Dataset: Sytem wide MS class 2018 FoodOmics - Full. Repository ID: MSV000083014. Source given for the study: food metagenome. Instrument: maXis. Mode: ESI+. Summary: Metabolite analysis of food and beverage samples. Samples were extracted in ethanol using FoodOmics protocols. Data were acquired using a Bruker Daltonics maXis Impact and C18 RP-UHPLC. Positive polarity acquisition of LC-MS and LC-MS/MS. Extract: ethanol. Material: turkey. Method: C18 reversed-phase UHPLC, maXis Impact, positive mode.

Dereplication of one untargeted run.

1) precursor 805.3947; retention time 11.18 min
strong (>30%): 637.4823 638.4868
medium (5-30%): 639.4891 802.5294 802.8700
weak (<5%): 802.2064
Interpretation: Unknown.

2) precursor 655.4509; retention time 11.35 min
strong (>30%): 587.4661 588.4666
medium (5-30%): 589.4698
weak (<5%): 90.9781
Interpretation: Unassigned.

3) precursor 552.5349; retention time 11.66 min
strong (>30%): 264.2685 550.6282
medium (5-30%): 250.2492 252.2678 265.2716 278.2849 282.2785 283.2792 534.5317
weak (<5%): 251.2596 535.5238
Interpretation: Lipid: Cer 18:1;O2/17:0 (C35H69NO3, [M+H]+). Double-bond positions are not determined.
Assigned peaks: 252.2678 = C17H34N+ | 264.2685 = C18H34N+ | 282.2785 = C18H36NO+

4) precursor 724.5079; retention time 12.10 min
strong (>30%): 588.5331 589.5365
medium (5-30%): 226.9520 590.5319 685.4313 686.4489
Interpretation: Not annotated.

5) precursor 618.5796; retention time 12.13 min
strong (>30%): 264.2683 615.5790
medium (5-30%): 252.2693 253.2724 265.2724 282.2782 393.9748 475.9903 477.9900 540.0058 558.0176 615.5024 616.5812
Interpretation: Fragments are those of a ceramide. Mass fits Cer 18:1;O2/22:2, C40H75NO3, as [M+H]+.
Assigned peaks: 264.2683 = C18H34N+ | 282.2782 = C18H36NO+

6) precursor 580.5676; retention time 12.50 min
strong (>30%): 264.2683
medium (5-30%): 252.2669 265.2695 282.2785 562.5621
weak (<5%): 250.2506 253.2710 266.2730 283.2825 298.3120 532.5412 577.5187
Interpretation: [M+H]+ of Cer 18:1;O2/19:0, C37H73NO3 (rule-based lipid annotation).
Assigned peaks: 264.2683 = C18H34N+ | 282.2785 = C18H36NO+
